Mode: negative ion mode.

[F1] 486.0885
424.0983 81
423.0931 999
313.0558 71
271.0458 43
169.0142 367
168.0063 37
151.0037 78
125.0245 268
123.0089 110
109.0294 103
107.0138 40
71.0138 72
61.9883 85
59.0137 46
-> C19H20NO14- fits the precursor and fragments; [M-H]- of C19H21NO14. Structure not assigned. CE 27.5.
Peak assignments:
  m/z 59.0137 C2H3O2-
  m/z 71.0138 C3H3O2-
  m/z 109.0294 C6H5O2-
  m/z 125.0245 C6H5O3-
  m/z 169.0142 C7H5O5-
  m/z 271.0458 C11H11O8-

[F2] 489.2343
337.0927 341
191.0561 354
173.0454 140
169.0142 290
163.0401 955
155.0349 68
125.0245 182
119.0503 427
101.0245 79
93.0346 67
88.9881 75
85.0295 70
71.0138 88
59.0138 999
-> Precursor ion composition C23H37O11-; no structure assigned. CE 27.5.
Peak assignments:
  m/z 59.0138 C2H3O2-
  m/z 71.0138 C3H3O2-
  m/z 85.0295 C4H5O2-
  m/z 88.9881 C2HO4-
  m/z 93.0346 C6H5O-
  m/z 101.0245 C4H5O3-
  m/z 119.0503 C8H7O-
  m/z 125.0245 C6H5O3-
  m/z 155.0349 C7H7O4-
  m/z 163.0401 C9H7O3-
  m/z 169.0142 C7H5O5-
  m/z 173.0454 C7H9O5-
  m/z 191.0561 C7H11O6-

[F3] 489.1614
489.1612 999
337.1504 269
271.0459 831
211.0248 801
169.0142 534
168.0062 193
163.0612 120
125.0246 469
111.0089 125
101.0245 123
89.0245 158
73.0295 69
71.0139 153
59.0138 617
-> Ion formula C21H29O13-; adduct and structure open. Estimated probability 0.96. CE 27.5.
Peak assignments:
  m/z 59.0138 C2H3O2-
  m/z 71.0139 C3H3O2-
  m/z 73.0295 C3H5O2-
  m/z 89.0245 C3H5O3-
  m/z 101.0245 C4H5O3-
  m/z 111.0089 C5H3O3-
  m/z 125.0246 C6H5O3-
  m/z 163.0612 C6H11O5-
  m/z 168.0062 C7H4O5-•
  m/z 169.0142 C7H5O5-
  m/z 211.0248 C9H7O6-
  m/z 271.0459 C11H11O8-
  m/z 337.1504 C14H25O9-
  m/z 489.1612 precursor

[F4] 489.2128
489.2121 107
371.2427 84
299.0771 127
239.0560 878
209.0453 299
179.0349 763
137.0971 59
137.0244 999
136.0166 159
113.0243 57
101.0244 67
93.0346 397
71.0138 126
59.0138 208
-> Ion C26H33O9-, likely [M-H]- of C26H34O9; structure open. Likely class: Fatty Acyls. Estimated probability 0.99. CE 27.5.
Peak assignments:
  m/z 59.0138 C2H3O2-
  m/z 71.0138 C3H3O2-
  m/z 93.0346 C6H5O-
  m/z 101.0244 C4H5O3-
  m/z 113.0243 C5H5O3-
  m/z 136.0166 C7H4O3-•
  m/z 137.0244 C7H5O3-
  m/z 137.0971 C9H13O-
  m/z 179.0349 C9H7O4-
  m/z 209.0453 C10H9O5-
  m/z 239.0560 C11H11O6-
  m/z 299.0771 C13H15O8-
  m/z 489.2121 precursor

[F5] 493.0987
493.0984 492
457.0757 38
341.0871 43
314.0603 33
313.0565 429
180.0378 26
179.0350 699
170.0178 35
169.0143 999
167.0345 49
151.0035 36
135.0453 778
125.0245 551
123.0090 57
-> Ion formula C22H21O13-; adduct and structure open. Estimated probability 1.00. CE 27.5.
Peak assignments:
  m/z 125.0245 C6H5O3-
  m/z 135.0453 C8H7O2-
  m/z 167.0345 C8H7O4-
  m/z 169.0143 C7H5O5-
  m/z 179.0350 C9H7O4-
  m/z 313.0565 C13H13O9-
  m/z 493.0984 precursor

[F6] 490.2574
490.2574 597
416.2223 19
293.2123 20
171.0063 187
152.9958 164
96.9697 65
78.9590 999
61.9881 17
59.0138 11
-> Ion C23H41NO8P-, likely [M-H]- of C23H42NO8P; structure open. Estimated probability 0.98. CE 27.5.
Peak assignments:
  m/z 78.9590 O3P-
  m/z 96.9697 H2O4P-
  m/z 152.9958 C3H6O5P-
  m/z 171.0063 C3H8O6P-
  m/z 490.2574 precursor

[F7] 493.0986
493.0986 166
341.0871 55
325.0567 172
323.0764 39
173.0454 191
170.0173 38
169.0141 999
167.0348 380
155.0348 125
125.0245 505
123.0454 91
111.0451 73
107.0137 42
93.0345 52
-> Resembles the [M-H]- spectrum of 3-hydroxy-4,5-bis[(3,4,5-trihydroxybenzoyl)oxy]cyclohexene-1-carboxylic acid (O=C(O)C1=CC(O)C(OC(=O)c2cc(O)c(O)c(O)c2)C(OC(=O)c2cc(O)c(O)c(O)c2)C1, m/z 477.0675); the precursor differs by +CH4. Ion C22H21O13-, neutral C22H22O13. The scaffold is a hypothesis. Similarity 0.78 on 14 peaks. CE 27.5.
Peak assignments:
  m/z 93.0345 C6H5O-
  m/z 111.0451 C6H7O2-
  m/z 123.0454 C7H7O2-
  m/z 125.0245 C6H5O3-
  m/z 155.0348 C7H7O4-
  m/z 169.0141 C7H5O5-
  m/z 325.0567 C14H13O9-
  m/z 493.0986 precursor

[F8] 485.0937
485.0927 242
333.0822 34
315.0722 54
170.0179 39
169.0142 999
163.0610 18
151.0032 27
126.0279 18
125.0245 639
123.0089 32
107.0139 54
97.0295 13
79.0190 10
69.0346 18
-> Ion C20H21O14-, likely [M-H]- of C20H22O14; structure open. Likely class: Benzene and substituted derivatives. Estimated probability 1.00. CE 27.5.
Peak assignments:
  m/z 125.0245 C6H5O3-
  m/z 169.0142 C7H5O5-
  m/z 315.0722 C13H15O9-
  m/z 485.0927 precursor
Ranked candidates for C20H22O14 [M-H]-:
  O=C(OCC(O)C(OC(=O)c1cc(O)c(O)c(O)c1)C(O)C(O)CO)c1cc(O)c(O)c(O)c1 0.20
  O=C(OCC(O)C(O)C(O)C(O)COC(=O)c1cc(O)c(O)c(O)c1)c1cc(O)c(O)c(O)c1 (in silico) 0.18
  O=C(OCC(OC(=O)c1cc(O)c(O)c(O)c1)C(O)C(O)C(O)CO)c1cc(O)c(O)c(O)c1 0.04
  something else 0.58

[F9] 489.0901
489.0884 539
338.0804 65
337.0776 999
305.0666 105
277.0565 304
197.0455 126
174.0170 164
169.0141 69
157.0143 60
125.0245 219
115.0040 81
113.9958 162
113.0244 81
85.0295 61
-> Ion C19H21O15-, likely [M-H]- of C19H22O15; structure open. Estimated probability 0.98. CE 27.5.
Peak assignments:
  m/z 85.0295 C4H5O2-
  m/z 113.0244 C5H5O3-
  m/z 113.9958 C4H2O4-•
  m/z 115.0040 C4H3O4-
  m/z 125.0245 C6H5O3-
  m/z 157.0143 C6H5O5-
  m/z 169.0141 C7H5O5-
  m/z 174.0170 C6H6O6-•
  m/z 197.0455 C9H9O5-
  m/z 277.0565 C10H13O9-
  m/z 305.0666 C15H13O7-
  m/z 337.0776 C12H17O11-
  m/z 489.0884 precursor
Ranked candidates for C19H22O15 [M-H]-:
  O=C1OC(C(O)CO)C(O)=C1OC1OC(COC(=O)c2cc(O)c(O)c(O)c2)C(O)C(O)C1O (in silico) 0.15
  something else 0.85

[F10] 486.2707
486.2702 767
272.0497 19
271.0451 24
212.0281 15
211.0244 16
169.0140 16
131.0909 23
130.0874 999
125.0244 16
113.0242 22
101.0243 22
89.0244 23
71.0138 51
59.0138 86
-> Ion formula C24H40NO9-; adduct and structure open. Likely class: Carboxylic acids and derivatives. Estimated probability 0.99. CE 27.5.
Peak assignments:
  m/z 59.0138 C2H3O2-
  m/z 71.0138 C3H3O2-
  m/z 130.0874 C6H12NO2-
  m/z 486.2702 precursor

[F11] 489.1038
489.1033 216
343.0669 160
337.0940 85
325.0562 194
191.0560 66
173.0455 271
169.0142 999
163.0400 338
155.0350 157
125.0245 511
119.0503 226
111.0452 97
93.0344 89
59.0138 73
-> Ion C23H21O12-, likely [M-H]- of C23H22O12; structure open. Estimated probability 0.99. CE 27.5.
Peak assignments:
  m/z 59.0138 C2H3O2-
  m/z 93.0344 C6H5O-
  m/z 111.0452 C6H7O2-
  m/z 119.0503 C8H7O-
  m/z 125.0245 C6H5O3-
  m/z 155.0350 C7H7O4-
  m/z 163.0400 C9H7O3-
  m/z 169.0142 C7H5O5-
  m/z 173.0455 C7H9O5-
  m/z 191.0560 C7H11O6-
  m/z 325.0562 C14H13O9-
  m/z 337.0940 C16H17O8-
  m/z 343.0669 C14H15O10-
  m/z 489.1033 precursor

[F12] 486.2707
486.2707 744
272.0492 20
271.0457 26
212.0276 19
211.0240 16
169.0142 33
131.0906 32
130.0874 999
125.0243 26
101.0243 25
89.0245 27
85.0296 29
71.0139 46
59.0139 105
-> Ion formula C24H40NO9-; adduct and structure open. Likely class: Carboxylic acids and derivatives. Estimated probability 0.99. CE 27.5.
Peak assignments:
  m/z 59.0139 C2H3O2-
  m/z 71.0139 C3H3O2-
  m/z 130.0874 C6H12NO2-
  m/z 486.2707 precursor

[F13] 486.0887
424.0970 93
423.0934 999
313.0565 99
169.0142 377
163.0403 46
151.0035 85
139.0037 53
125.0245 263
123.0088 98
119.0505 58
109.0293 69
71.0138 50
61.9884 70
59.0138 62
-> Formula only (level 4): C19H21NO14, [M-H]-. CE 27.5.
Peak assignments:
  m/z 59.0138 C2H3O2-
  m/z 71.0138 C3H3O2-
  m/z 109.0293 C6H5O2-
  m/z 119.0505 C8H7O-
  m/z 125.0245 C6H5O3-
  m/z 163.0403 C9H7O3-
  m/z 169.0142 C7H5O5-
  m/z 313.0565 C13H13O9-

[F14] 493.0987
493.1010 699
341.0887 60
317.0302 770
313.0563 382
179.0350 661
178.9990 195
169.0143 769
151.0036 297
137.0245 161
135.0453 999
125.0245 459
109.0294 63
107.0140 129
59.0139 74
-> Ion formula C22H21O13-; adduct and structure open. Estimated probability 1.00. CE 27.5.
Peak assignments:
  m/z 59.0139 C2H3O2-
  m/z 109.0294 C6H5O2-
  m/z 125.0245 C6H5O3-
  m/z 135.0453 C8H7O2-
  m/z 137.0245 C7H5O3-
  m/z 169.0143 C7H5O5-
  m/z 179.0350 C9H7O4-
  m/z 313.0563 C13H13O9-
  m/z 317.0302 C15H9O8-
  m/z 341.0887 C15H17O9-
  m/z 493.1010 precursor

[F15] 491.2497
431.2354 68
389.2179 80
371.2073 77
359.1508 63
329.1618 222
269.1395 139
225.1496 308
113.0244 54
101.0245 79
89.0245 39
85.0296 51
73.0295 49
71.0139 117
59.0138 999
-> Ion formula C23H39O11-; adduct and structure open. Estimated probability 0.95. CE 27.5.
Peak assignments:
  m/z 59.0138 C2H3O2-
  m/z 71.0139 C3H3O2-
  m/z 73.0295 C3H5O2-
  m/z 85.0296 C4H5O2-
  m/z 101.0245 C4H5O3-
  m/z 113.0244 C5H5O3-
  m/z 225.1496 C13H21O3-
  m/z 269.1395 C14H21O5-
  m/z 329.1618 C16H25O7-
  m/z 359.1508 C20H23O6-
  m/z 371.2073 C19H31O7-
  m/z 389.2179 C19H33O8-

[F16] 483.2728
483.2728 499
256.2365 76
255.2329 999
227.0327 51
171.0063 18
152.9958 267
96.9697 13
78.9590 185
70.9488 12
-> LPG 16:0, C22H45O9P, [M-H]-; lysophosphatidylglycerol by its class-specific fragments. CE 27.5.
Peak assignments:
  m/z 78.9590 O3P-
  m/z 152.9958 C3H6O5P-
  m/z 227.0327 C6H12O7P-
  m/z 255.2329 C16H31O2-
  m/z 483.2728 precursor

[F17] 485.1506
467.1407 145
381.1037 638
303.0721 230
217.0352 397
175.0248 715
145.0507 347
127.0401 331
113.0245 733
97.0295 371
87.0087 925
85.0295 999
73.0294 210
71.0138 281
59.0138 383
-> Ion C18H29O15-, likely [M-H]- of C18H30O15; structure open. Estimated probability 0.99. CE 27.5.
Peak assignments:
  m/z 59.0138 C2H3O2-
  m/z 71.0138 C3H3O2-
  m/z 73.0294 C3H5O2-
  m/z 85.0295 C4H5O2-
  m/z 87.0087 C3H3O3-
  m/z 97.0295 C5H5O2-
  m/z 113.0245 C5H5O3-
  m/z 127.0401 C6H7O3-
  m/z 145.0507 C6H9O4-
  m/z 175.0248 C6H7O6-
  m/z 217.0352 C8H9O7-
  m/z 303.0721 C12H15O9-
  m/z 381.1037 C14H21O12-
  m/z 467.1407 C18H27O14-

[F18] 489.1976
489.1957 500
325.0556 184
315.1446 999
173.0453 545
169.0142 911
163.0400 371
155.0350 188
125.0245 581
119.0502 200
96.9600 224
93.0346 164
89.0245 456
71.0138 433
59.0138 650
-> Ion formula C22H33O12-; adduct and structure open. Estimated probability 0.90. CE 27.5.
Peak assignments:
  m/z 59.0138 C2H3O2-
  m/z 71.0138 C3H3O2-
  m/z 89.0245 C3H5O3-
  m/z 93.0346 C6H5O-
  m/z 119.0502 C8H7O-
  m/z 125.0245 C6H5O3-
  m/z 155.0350 C7H7O4-
  m/z 163.0400 C9H7O3-
  m/z 169.0142 C7H5O5-
  m/z 173.0453 C7H9O5-
  m/z 315.1446 C15H23O7-
  m/z 489.1957 precursor

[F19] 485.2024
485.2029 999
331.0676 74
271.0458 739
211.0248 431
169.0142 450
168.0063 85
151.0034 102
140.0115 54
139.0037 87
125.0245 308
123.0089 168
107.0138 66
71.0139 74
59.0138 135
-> Ion C23H33O11-, likely [M-H]- of C23H34O11; structure open. Estimated probability 0.97. CE 27.5.
Peak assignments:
  m/z 59.0138 C2H3O2-
  m/z 71.0139 C3H3O2-
  m/z 125.0245 C6H5O3-
  m/z 168.0063 C7H4O5-•
  m/z 169.0142 C7H5O5-
  m/z 211.0248 C9H7O6-
  m/z 271.0458 C11H11O8-
  m/z 331.0676 C13H15O10-
  m/z 485.2029 precursor

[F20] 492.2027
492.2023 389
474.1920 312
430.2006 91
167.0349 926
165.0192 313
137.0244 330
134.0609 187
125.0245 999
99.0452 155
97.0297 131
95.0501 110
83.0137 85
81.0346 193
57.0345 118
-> Ion formula probably C28H30NO7-. Estimated probability 0.65. CE 27.5.
Peak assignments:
  m/z 57.0345 C3H5O-
  m/z 81.0346 C5H5O-
  m/z 83.0137 C4H3O2-
  m/z 95.0501 C6H7O-
  m/z 97.0297 C5H5O2-
  m/z 99.0452 C5H7O2-
  m/z 125.0245 C6H5O3-
  m/z 134.0609 C8H8NO-
  m/z 137.0244 C7H5O3-
  m/z 165.0192 C8H5O4-
  m/z 167.0349 C8H7O4-
  m/z 474.1920 C28H28NO6-
  m/z 492.2023 precursor

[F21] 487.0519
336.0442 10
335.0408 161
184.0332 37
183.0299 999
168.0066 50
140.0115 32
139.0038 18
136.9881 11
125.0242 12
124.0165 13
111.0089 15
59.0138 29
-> Ion C22H15O13-, likely [M-H]- of C22H16O13; structure open. Likely class: Depsides and depsidones. Estimated probability 1.00. CE 27.5.
Peak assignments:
  m/z 183.0299 C8H7O5-
  m/z 335.0408 C15H11O9-

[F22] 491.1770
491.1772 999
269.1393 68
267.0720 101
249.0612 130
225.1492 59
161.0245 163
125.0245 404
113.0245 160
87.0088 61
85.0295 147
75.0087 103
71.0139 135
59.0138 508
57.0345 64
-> Ion formula C21H31O13-; adduct and structure open. Estimated probability 1.00. CE 27.5.
Peak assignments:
  m/z 57.0345 C3H5O-
  m/z 59.0138 C2H3O2-
  m/z 71.0139 C3H3O2-
  m/z 75.0087 C2H3O3-
  m/z 85.0295 C4H5O2-
  m/z 87.0088 C3H3O3-
  m/z 113.0245 C5H5O3-
  m/z 125.0245 C6H5O3-
  m/z 161.0245 C9H5O3-
  m/z 225.1492 C13H21O3-
  m/z 249.0612 C9H13O8-
  m/z 267.0720 C9H15O9-
  m/z 269.1393 C14H21O5-
  m/z 491.1772 precursor

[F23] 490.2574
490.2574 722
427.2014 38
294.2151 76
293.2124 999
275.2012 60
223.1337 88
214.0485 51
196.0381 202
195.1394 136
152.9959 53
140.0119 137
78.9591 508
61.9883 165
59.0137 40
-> Ion formula C23H41NO8P-; adduct and structure open. Likely class: Glycerophospholipids. Estimated probability 0.99. CE 27.5.
Peak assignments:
  m/z 59.0137 C2H3O2-
  m/z 78.9591 O3P-
  m/z 140.0119 C2H7NO4P-
  m/z 152.9959 C3H6O5P-
  m/z 195.1394 C12H19O2-
  m/z 196.0381 C5H11NO5P-
  m/z 214.0485 C5H13NO6P-
  m/z 223.1337 C13H19O3-
  m/z 275.2012 C18H27O2-
  m/z 293.2124 C18H29O3-
  m/z 490.2574 precursor

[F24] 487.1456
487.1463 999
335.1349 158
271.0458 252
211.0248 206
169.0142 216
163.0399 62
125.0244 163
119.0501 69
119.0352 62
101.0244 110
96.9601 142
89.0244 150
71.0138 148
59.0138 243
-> Ion C21H27O13-, likely [M-H]- of C21H28O13; structure open. Estimated probability 0.99. CE 27.5.
Peak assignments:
  m/z 59.0138 C2H3O2-
  m/z 71.0138 C3H3O2-
  m/z 89.0244 C3H5O3-
  m/z 101.0244 C4H5O3-
  m/z 119.0352 C4H7O4-
  m/z 119.0501 C8H7O-
  m/z 125.0244 C6H5O3-
  m/z 163.0399 C9H7O3-
  m/z 169.0142 C7H5O5-
  m/z 211.0248 C9H7O6-
  m/z 271.0458 C11H11O8-
  m/z 335.1349 C14H23O9-
  m/z 487.1463 precursor

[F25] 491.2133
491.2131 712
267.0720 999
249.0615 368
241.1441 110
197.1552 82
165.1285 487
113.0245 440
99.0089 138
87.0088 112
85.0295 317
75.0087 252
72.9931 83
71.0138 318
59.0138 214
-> Ion formula C22H35O12-; adduct and structure open. Estimated probability 1.00. CE 27.5.
Peak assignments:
  m/z 59.0138 C2H3O2-
  m/z 71.0138 C3H3O2-
  m/z 72.9931 C2HO3-
  m/z 75.0087 C2H3O3-
  m/z 85.0295 C4H5O2-
  m/z 87.0088 C3H3O3-
  m/z 99.0089 C4H3O3-
  m/z 113.0245 C5H5O3-
  m/z 165.1285 C11H17O-
  m/z 197.1552 C12H21O2-
  m/z 241.1441 C13H21O4-
  m/z 249.0615 C9H13O8-
  m/z 267.0720 C9H15O9-
  m/z 491.2131 precursor

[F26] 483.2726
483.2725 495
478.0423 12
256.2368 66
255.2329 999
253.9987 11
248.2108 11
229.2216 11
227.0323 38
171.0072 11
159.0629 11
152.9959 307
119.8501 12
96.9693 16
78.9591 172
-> Lipid: LPG 16:0 (C22H45O9P, [M-H]-). CE 27.5.
Peak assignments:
  m/z 78.9591 O3P-
  m/z 152.9959 C3H6O5P-
  m/z 255.2329 C16H31O2-
  m/z 483.2725 precursor

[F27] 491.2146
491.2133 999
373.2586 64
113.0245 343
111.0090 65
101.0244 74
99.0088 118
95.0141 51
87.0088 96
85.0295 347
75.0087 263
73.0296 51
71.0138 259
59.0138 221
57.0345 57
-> Ion formula C22H35O12-; adduct and structure open. Estimated probability 1.00. CE 27.5.
Peak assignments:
  m/z 57.0345 C3H5O-
  m/z 59.0138 C2H3O2-
  m/z 71.0138 C3H3O2-
  m/z 73.0296 C3H5O2-
  m/z 75.0087 C2H3O3-
  m/z 85.0295 C4H5O2-
  m/z 87.0088 C3H3O3-
  m/z 95.0141 C5H3O2-
  m/z 99.0088 C4H3O3-
  m/z 101.0244 C4H5O3-
  m/z 111.0090 C5H3O3-
  m/z 113.0245 C5H5O3-
  m/z 491.2133 precursor

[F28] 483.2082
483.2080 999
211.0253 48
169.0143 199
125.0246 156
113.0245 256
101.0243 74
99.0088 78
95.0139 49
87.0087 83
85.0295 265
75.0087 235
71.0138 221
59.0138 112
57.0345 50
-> Ion C20H35O13-, likely [M-H]- of C20H36O13; structure open. Estimated probability 0.96. CE 27.5.
Peak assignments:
  m/z 57.0345 C3H5O-
  m/z 59.0138 C2H3O2-
  m/z 71.0138 C3H3O2-
  m/z 75.0087 C2H3O3-
  m/z 85.0295 C4H5O2-
  m/z 87.0087 C3H3O3-
  m/z 95.0139 C5H3O2-
  m/z 99.0088 C4H3O3-
  m/z 101.0243 C4H5O3-
  m/z 113.0245 C5H5O3-
  m/z 125.0246 C6H5O3-
  m/z 169.0143 C7H5O5-
  m/z 211.0253 C9H7O6-
  m/z 483.2080 precursor

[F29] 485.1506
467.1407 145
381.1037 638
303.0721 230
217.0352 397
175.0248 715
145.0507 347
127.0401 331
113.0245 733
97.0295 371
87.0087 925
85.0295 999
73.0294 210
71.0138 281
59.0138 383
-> Ion C18H29O15-, likely [M-H]- of C18H30O15; structure open. Estimated probability 0.99. CE 27.5.
Peak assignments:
  m/z 59.0138 C2H3O2-
  m/z 71.0138 C3H3O2-
  m/z 73.0294 C3H5O2-
  m/z 85.0295 C4H5O2-
  m/z 87.0087 C3H3O3-
  m/z 97.0295 C5H5O2-
  m/z 113.0245 C5H5O3-
  m/z 127.0401 C6H7O3-
  m/z 145.0507 C6H9O4-
  m/z 175.0248 C6H7O6-
  m/z 217.0352 C8H9O7-
  m/z 303.0721 C12H15O9-
  m/z 381.1037 C14H21O12-
  m/z 467.1407 C18H27O14-

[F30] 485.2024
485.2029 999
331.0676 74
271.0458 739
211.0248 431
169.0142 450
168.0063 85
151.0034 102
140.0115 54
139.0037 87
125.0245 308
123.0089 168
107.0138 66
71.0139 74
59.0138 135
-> Ion C23H33O11-, likely [M-H]- of C23H34O11; structure open. Estimated probability 0.97. CE 27.5.
Peak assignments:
  m/z 59.0138 C2H3O2-
  m/z 71.0139 C3H3O2-
  m/z 125.0245 C6H5O3-
  m/z 168.0063 C7H4O5-•
  m/z 169.0142 C7H5O5-
  m/z 211.0248 C9H7O6-
  m/z 271.0458 C11H11O8-
  m/z 331.0676 C13H15O10-
  m/z 485.2029 precursor

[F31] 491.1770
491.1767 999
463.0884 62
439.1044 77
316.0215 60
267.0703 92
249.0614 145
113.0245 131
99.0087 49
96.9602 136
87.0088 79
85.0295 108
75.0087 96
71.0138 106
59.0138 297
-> Ion C21H31O13-, likely [M-H]- of C21H32O13; structure open. Estimated probability 0.96. CE 27.5.
Peak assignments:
  m/z 59.0138 C2H3O2-
  m/z 71.0138 C3H3O2-
  m/z 75.0087 C2H3O3-
  m/z 85.0295 C4H5O2-
  m/z 87.0088 C3H3O3-
  m/z 99.0087 C4H3O3-
  m/z 113.0245 C5H5O3-
  m/z 249.0614 C9H13O8-
  m/z 491.1767 precursor

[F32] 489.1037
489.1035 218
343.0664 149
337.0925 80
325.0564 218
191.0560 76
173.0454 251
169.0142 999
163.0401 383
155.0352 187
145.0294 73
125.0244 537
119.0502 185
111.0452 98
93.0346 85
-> Ion formula C23H21O12-; adduct and structure open. Likely class: Organooxygen compounds. Estimated probability 1.00. CE 27.5.
Peak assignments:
  m/z 93.0346 C6H5O-
  m/z 111.0452 C6H7O2-
  m/z 119.0502 C8H7O-
  m/z 125.0244 C6H5O3-
  m/z 145.0294 C9H5O2-
  m/z 155.0352 C7H7O4-
  m/z 163.0401 C9H7O3-
  m/z 169.0142 C7H5O5-
  m/z 173.0454 C7H9O5-
  m/z 191.0560 C7H11O6-
  m/z 325.0564 C14H13O9-
  m/z 337.0925 C16H17O8-
  m/z 343.0664 C14H15O10-
  m/z 489.1035 precursor

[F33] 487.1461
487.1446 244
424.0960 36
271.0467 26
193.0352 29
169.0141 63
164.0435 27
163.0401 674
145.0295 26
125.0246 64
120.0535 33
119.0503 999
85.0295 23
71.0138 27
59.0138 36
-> Ion C21H27O13-, likely [M-H]- of C21H28O13; structure open. Likely class: Organooxygen compounds. Estimated probability 0.98. CE 27.5.
Peak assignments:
  m/z 119.0503 C8H7O-
  m/z 125.0246 C6H5O3-
  m/z 163.0401 C9H7O3-
  m/z 169.0141 C7H5O5-
  m/z 487.1446 precursor

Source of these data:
Species named by the depositors: Calliandra haematocephala
Acquired on: Q Exactive
Study: Reference metabolome of Calliandra haematocephala, several tissues, redundant spectra removed
